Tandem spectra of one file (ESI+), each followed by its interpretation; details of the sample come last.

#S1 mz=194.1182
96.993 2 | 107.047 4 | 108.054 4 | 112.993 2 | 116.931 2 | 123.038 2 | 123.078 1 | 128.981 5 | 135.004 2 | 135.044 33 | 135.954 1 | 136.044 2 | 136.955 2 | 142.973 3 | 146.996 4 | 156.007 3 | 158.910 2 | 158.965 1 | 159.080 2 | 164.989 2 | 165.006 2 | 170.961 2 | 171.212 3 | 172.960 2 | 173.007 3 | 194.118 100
The ion is C11H16NO2+. Confidence 0.97. Retention time: 2.5 min.
Assigned peaks: 135.044 = C8H7O2+; 159.080 = C11H11O+; 194.118 = C11H16NO2+ precursor

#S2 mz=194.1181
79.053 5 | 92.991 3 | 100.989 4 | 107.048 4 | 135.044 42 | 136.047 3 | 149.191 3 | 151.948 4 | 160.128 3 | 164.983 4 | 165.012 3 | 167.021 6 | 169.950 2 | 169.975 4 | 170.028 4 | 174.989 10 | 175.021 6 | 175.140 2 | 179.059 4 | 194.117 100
The ion is C11H16NO2+. Confidence 0.92. Retention time: 2.5 min.
Assigned peaks: 135.044 = C8H7O2+; 194.117 = C11H16NO2+ precursor

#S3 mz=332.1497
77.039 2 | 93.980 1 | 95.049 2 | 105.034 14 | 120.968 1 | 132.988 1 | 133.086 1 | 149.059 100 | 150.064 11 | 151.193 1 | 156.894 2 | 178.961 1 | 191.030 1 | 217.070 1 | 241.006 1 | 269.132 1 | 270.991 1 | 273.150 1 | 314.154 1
C18H18O5, seen as [M+NH4]+; assigned to Diethylene glycol dibenzoate, O=C(OCCOCCOC(=O)c1ccccc1)c1ccccc1. Likely class: Benzene and substituted derivatives. Confidence 0.97. Retention time: 0.6 min.
Assigned peaks: 105.034 = C7H5O+ benzoyl; 149.059 = C9H9O2+
Chance of each structure for C18H18O5 [M+NH4]+: 97% Diethylene glycol dibenzoate, O=C(OCCOCCOC(=O)c1ccccc1)c1ccccc1; 3% other

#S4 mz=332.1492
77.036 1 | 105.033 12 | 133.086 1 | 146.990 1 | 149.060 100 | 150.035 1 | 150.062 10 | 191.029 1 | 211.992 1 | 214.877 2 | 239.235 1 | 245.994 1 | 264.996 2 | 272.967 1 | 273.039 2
C18H18O5, seen as [M+NH4]+; assigned to Diethylene glycol dibenzoate, O=C(OCCOCCOC(=O)c1ccccc1)c1ccccc1. Likely class: Benzene and substituted derivatives. Confidence 0.97. Retention time: 1.7 min.
Assigned peaks: 105.033 = C7H5O+ benzoyl; 149.060 = C9H9O2+
Chance of each structure for C18H18O5 [M+NH4]+: 97% Diethylene glycol dibenzoate, O=C(OCCOCCOC(=O)c1ccccc1)c1ccccc1; 3% other

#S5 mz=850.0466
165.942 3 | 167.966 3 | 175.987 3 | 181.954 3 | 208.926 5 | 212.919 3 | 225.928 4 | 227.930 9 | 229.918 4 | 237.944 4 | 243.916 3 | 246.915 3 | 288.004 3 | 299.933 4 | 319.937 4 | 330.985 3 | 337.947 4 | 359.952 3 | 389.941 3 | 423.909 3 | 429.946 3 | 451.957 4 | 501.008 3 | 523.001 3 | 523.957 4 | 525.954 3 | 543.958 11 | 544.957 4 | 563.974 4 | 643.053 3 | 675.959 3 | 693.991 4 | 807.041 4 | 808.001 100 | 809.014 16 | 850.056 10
Not annotated. Retention time: 1.3 min.

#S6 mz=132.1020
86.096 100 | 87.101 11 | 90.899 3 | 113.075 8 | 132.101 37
C6H14NO2+; most likely C6H13NO2 as [M+H]+. No structure assigned. Confidence 0.99. Retention time: 3.6 min.
Assigned peaks: 86.096 = C5H12N+; 132.101 = C6H14NO2+ precursor
Chance of each structure for C6H13NO2 [M+H]+: 8% 2-(propylamino)propanoic acid, CCCNC(C)C(=O)O; 8% Leucine, CC(C)CC(N)C(=O)O; 84% other

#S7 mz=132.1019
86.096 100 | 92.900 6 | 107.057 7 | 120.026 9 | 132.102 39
C6H14NO2+; most likely C6H13NO2 as [M+H]+. No structure assigned. Confidence 0.97. Retention time: 4.2 min.
Assigned peaks: 86.096 = C5H12N+; 132.102 = C6H14NO2+ precursor
Chance of each structure for C6H13NO2 [M+H]+: 30% Isoleucine, CCC(C)C(N)C(=O)O; 4% Leucine, CC(C)CC(N)C(=O)O; 66% other

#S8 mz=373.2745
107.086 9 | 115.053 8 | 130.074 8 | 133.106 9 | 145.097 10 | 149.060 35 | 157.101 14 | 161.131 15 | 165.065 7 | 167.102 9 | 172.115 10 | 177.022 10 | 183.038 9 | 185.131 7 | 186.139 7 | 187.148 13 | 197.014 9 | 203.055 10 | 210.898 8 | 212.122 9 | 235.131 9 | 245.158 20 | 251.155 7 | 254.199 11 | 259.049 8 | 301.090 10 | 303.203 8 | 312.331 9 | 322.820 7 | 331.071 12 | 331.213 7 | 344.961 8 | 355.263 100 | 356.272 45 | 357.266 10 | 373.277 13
The ion is C24H37O3+. Likely class: Steroids and steroid derivatives. Confidence 0.99. Retention time: 4.0 min.
Assigned peaks: 107.086 = C8H11+; 115.053 = C9H7+; 149.060 = C9H9O2+; 157.101 = C12H13+; 187.148 = C14H19+; 355.263 = C24H35O2+; 356.272 = C24H36O2+•; 373.277 = C24H37O3+ precursor
Chance of each structure for C24H40O5 [M+H-2H2O]+: 10% cholic acid, CC(CCC(=O)O)C1CCC2C3C(O)CC4CC(O)CCC4(C)C3CC(O)C12C; 90% other

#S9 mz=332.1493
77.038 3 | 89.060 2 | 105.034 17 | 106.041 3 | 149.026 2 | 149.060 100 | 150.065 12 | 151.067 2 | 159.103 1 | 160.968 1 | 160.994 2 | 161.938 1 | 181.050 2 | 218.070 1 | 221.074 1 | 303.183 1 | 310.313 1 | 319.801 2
C18H18O5, seen as [M+NH4]+; assigned to Diethylene glycol dibenzoate, O=C(OCCOCCOC(=O)c1ccccc1)c1ccccc1. Likely class: Benzene and substituted derivatives. Confidence 0.96. Retention time: 0.6 min.
Assigned peaks: 105.034 = C7H5O+ benzoyl; 149.060 = C9H9O2+
Chance of each structure for C18H18O5 [M+NH4]+: 96% Diethylene glycol dibenzoate, O=C(OCCOCCOC(=O)c1ccccc1)c1ccccc1; 4% other

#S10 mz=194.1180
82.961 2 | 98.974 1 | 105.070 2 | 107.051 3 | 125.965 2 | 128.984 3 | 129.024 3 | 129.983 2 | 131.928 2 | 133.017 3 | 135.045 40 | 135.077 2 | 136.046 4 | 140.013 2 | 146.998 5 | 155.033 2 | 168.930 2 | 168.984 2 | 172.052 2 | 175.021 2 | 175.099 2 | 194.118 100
The ion is C11H16NO2+. Confidence 0.99. Retention time: 2.5 min.
Assigned peaks: 105.070 = C8H9+; 135.045 = C8H7O2+; 194.118 = C11H16NO2+ precursor

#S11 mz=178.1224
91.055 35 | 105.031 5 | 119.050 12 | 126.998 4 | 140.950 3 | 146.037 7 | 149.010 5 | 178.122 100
The ion is C11H16NO+. Confidence 0.96. Retention time: 2.6 min.
Assigned peaks: 91.055 = C7H7+; 119.050 = C8H7O+; 178.122 = C11H16NO+ precursor

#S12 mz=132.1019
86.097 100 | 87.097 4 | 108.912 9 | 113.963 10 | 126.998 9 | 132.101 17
C6H14NO2+; most likely C6H13NO2 as [M+H]+. No structure assigned. Likely class: Carboxylic acids and derivatives. Confidence 0.95. Retention time: 3.1 min.
Assigned peaks: 86.097 = C5H12N+; 132.101 = C6H14NO2+ precursor
Chance of each structure for C6H13NO2 [M+H]+: 34% Leucine, CC(C)CC(N)C(=O)O; 3% Isoleucine, CCC(C)C(N)C(=O)O; 63% other

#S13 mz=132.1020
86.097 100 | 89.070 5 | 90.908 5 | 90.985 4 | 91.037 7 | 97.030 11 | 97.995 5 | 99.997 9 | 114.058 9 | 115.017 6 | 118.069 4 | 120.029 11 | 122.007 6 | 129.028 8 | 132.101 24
C6H14NO2+; most likely C6H13NO2 as [M+H]+. No structure assigned. Likely class: Carboxylic acids and derivatives. Confidence 0.93. Retention time: 3.6 min.
Assigned peaks: 86.097 = C5H12N+; 132.101 = C6H14NO2+ precursor

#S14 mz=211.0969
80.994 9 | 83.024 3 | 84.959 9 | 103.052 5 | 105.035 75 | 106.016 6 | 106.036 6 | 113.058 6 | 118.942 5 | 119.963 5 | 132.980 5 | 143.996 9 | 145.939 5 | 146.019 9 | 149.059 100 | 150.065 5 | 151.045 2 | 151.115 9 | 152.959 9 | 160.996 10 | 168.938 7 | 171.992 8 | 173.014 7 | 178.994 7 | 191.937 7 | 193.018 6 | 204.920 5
C11H15O4+; most likely C11H14O4 as [M+H]+. No structure assigned. Likely class: Benzene and substituted derivatives. Confidence 0.95. Retention time: 1.7 min.
Assigned peaks: 105.035 = C7H5O+; 149.059 = C9H9O2+
Chance of each structure for C11H14O4 [M+H]+: 38% 2-(2-Hydroxyethoxy)ethyl benzoate, O=C(OCCOCCO)c1ccccc1; 5% 2-(methoxymethoxy)ethyl benzoate, COCOCCOC(=O)c1ccccc1; 57% other

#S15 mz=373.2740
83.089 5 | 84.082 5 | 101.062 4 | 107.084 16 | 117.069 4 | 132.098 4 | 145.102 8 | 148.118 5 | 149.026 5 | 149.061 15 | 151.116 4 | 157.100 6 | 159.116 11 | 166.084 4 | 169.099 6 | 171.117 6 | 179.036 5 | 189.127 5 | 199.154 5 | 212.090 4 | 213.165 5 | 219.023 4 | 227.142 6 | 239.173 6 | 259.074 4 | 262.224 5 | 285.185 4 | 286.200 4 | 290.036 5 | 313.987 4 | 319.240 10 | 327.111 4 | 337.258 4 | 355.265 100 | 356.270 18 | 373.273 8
The ion is C24H37O3+. Likely class: Steroids and steroid derivatives. Confidence 1.00. Retention time: 4.0 min.
Assigned peaks: 145.102 = C11H13+; 149.061 = C9H9O2+; 157.100 = C12H13+; 159.116 = C12H15+; 171.117 = C13H15+; 189.127 = C13H17O+; 213.165 = C16H21+; 227.142 = C16H19O+; 285.185 = C19H25O2+; 355.265 = C24H35O2+; 373.273 = C24H37O3+ precursor

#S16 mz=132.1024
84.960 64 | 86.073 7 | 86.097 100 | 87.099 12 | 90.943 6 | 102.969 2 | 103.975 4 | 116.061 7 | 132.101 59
C6H14NO2+; most likely C6H13NO2 as [M+H]+. No structure assigned. Likely class: Carboxylic acids and derivatives. Confidence 0.97. Retention time: 1.3 min.
Assigned peaks: 86.097 = C5H12N+; 132.101 = C6H14NO2+ precursor
Chance of each structure for C6H13NO2 [M+H]+: 48% Leucine, CC(C)CC(N)C(=O)O; 7% Isoleucine, CCC(C)C(N)C(=O)O; 45% other

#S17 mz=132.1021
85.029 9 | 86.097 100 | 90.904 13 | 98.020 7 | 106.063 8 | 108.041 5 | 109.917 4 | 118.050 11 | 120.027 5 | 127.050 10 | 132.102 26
C6H14NO2+; most likely C6H13NO2 as [M+H]+. No structure assigned. Likely class: Carboxylic acids and derivatives. Confidence 0.99. Retention time: 4.1 min.
Assigned peaks: 86.097 = C5H12N+; 132.102 = C6H14NO2+ precursor
Chance of each structure for C6H13NO2 [M+H]+: 18% Isoleucine, CCC(C)C(N)C(=O)O; 5% Leucine, CC(C)CC(N)C(=O)O; 77% other

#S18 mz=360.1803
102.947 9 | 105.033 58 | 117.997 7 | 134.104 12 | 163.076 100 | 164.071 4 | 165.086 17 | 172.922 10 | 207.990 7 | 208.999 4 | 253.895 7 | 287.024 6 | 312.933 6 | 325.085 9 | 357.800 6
The ion is C20H26NO5+. Confidence 0.96. Retention time: 1.8 min.
Assigned peaks: 105.033 = C7H5O+; 163.076 = C10H11O2+; 164.071 = C9H10NO2+

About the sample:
Acquired on: maXis
Sample: run type: blank
Study: CMI - UVA Fecal Metabolomics 10.11.2018
